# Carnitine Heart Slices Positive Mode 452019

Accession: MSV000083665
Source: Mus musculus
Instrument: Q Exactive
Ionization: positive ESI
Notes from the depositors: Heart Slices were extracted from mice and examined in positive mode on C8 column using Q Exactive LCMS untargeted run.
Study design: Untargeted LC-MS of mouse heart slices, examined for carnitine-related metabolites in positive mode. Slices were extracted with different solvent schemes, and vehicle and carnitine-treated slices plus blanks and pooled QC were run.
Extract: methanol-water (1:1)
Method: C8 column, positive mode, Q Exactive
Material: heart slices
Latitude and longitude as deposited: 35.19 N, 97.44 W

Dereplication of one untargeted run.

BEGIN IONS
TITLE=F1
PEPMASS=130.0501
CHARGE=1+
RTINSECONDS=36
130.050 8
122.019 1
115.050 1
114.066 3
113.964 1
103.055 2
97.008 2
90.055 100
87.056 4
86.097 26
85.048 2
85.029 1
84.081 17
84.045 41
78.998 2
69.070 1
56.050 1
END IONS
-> Composition C5H8NO3+; not identified further. Class: Carboxylic acids and derivatives. (p = 0.99).
Annotated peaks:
- m/z 84.045 C4H6NO+
- m/z 130.050 C5H8NO3+ precursor
Ranked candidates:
- 0.30 Pyroglutamic acid, O=C1CCC(C(=O)O)N1 as [M+H]+
- 0.04 glutamic acid, NC(CCC(=O)O)C(=O)O as [M+H-H2O]+
- 0.66 other

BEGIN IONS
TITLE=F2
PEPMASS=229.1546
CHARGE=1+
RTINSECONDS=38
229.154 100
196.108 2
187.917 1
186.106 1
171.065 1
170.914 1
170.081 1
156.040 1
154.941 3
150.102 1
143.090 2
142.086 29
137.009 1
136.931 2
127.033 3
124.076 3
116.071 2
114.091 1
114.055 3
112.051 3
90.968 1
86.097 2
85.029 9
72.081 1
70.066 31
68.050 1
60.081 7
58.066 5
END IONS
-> Composition C11H21N2O3+; not identified further. (p = 0.99).
Annotated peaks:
- m/z 58.066 C3H8N+
- m/z 60.081 C3H10N+
- m/z 70.066 C4H8N+
- m/z 85.029 C4H5O2+
- m/z 86.097 C5H12N+
- m/z 114.055 C5H8NO2+
- m/z 114.091 C6H12NO+
- m/z 116.071 C5H10NO2+
- m/z 124.076 C7H10NO+
- m/z 142.086 C7H12NO2+
- m/z 229.154 C11H21N2O3+ precursor
Ranked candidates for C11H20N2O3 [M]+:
- 0.30 Tmap, CC(C(=O)N1CCCC1C(=O)[O-])[N+](C)(C)C
- 0.70 other

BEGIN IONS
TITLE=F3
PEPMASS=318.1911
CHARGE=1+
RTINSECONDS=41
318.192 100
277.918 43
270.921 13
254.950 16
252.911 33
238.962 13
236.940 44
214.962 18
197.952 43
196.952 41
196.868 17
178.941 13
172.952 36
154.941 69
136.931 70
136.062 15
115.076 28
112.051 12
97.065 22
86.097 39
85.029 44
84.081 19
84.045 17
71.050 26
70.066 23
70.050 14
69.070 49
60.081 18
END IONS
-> CAR 8:1;O2, C15H27NO6, [M+H]+; acylcarnitine by its class-specific fragments. Only the carbons, unsaturation and extra oxygens of the chain are known.
Annotated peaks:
- m/z 60.081 C3H10N+
- m/z 69.070 C5H9+
- m/z 70.066 C4H8N+
- m/z 71.050 C4H7O+
- m/z 84.045 C4H6NO+
- m/z 84.081 C5H10N+
- m/z 85.029 C4H5O2+
- m/z 86.097 C5H12N+
- m/z 97.065 C6H9O+
- m/z 115.076 C6H11O2+
- m/z 136.062 C4H10NO4+
- m/z 318.192 C15H28NO6+ precursor

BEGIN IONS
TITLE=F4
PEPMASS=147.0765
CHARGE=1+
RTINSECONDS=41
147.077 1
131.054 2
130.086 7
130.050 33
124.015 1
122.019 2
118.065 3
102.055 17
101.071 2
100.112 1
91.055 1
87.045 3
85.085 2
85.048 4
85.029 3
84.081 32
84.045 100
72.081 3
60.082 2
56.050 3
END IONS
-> Neutral formula C5H10N2O3 ([M+H]+); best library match Glutamine, SMILES C(N)(CCC(=N)O)C(=O)O. Compound class: Organic acids and derivatives / Carboxylic acids and derivatives.
Annotated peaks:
- m/z 56.050 C3H6N+
- m/z 84.045 C4H6NO+
- m/z 85.029 C4H5O2+
- m/z 101.071 C4H9N2O+
- m/z 102.055 C4H8NO2+
- m/z 130.050 C5H8NO3+
- m/z 147.077 C5H11N2O3+ precursor

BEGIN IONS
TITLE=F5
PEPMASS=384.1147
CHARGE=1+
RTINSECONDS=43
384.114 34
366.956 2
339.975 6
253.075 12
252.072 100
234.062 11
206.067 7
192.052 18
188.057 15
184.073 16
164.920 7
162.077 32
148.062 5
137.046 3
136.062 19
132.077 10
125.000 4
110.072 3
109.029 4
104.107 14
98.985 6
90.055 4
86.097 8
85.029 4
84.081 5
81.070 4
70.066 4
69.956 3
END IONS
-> C14H17N5O8, [M+H]+: S-N6-succinyladenosine or an isomer (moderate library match). O=C(O)CC(Nc1ncnc2c1ncn2C1OC(CO)C(O)C1O)C(=O)O. Compound class: Purine nucleosides.
Annotated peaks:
- m/z 85.029 C4H5O2+
- m/z 136.062 C5H6N5+
- m/z 384.114 C14H18N5O8+ precursor

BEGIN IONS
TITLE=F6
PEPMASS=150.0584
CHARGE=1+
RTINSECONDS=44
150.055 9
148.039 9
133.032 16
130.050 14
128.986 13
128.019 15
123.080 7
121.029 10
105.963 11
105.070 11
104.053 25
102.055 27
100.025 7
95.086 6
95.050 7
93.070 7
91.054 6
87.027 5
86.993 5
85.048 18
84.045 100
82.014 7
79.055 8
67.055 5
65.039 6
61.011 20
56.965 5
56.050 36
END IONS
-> Composition C5H12NO2S+; not identified further. Class: Carboxylic acids and derivatives. (p = 1.00).
Annotated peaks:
- m/z 56.050 C3H6N+
- m/z 61.011 C2H5S+
- m/z 65.039 C5H5+
- m/z 67.055 C5H7+
- m/z 84.045 C4H6NO+
- m/z 87.027 C4H7S+
- m/z 102.055 C4H8NO2+
- m/z 104.053 C4H10NS+
- m/z 133.032 C5H9O2S+

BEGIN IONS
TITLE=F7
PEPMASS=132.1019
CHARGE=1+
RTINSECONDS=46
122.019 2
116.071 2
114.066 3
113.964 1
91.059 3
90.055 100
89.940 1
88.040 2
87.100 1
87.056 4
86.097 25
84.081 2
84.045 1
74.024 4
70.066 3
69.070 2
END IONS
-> C6H14NO2+; most likely C6H13NO2 as [M+H]+. No structure assigned. Class: Carboxylic acids and derivatives. (p = 0.98).
Annotated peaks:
- m/z 86.097 C5H12N+
- m/z 90.055 C3H8NO2+
Ranked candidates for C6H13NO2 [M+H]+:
- 0.06 2-(propan-2-ylamino)propanoic acid, CC(C)NC(C)C(=O)O
- 0.05 Leucine, CC(C)CC(N)C(=O)O
- 0.89 other

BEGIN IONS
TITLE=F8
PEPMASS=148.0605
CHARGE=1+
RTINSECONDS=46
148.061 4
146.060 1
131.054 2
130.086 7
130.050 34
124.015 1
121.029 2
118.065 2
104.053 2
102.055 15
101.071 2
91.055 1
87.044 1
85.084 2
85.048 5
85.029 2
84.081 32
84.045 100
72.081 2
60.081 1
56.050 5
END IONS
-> glutamic acid, NC(CCC(=O)O)C(=O)O; C5H9NO4, [M+H]+. No standard was run. Class: Carboxylic acids and derivatives. (p = 0.98).
Annotated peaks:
- m/z 56.050 C3H6N+
- m/z 84.045 C4H6NO+
- m/z 102.055 C4H8NO2+
- m/z 130.050 C5H8NO3+
- m/z 148.061 C5H10NO4+ precursor
Ranked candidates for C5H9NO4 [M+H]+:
- 0.98 glutamic acid, NC(CCC(=O)O)C(=O)O
- 0.02 other
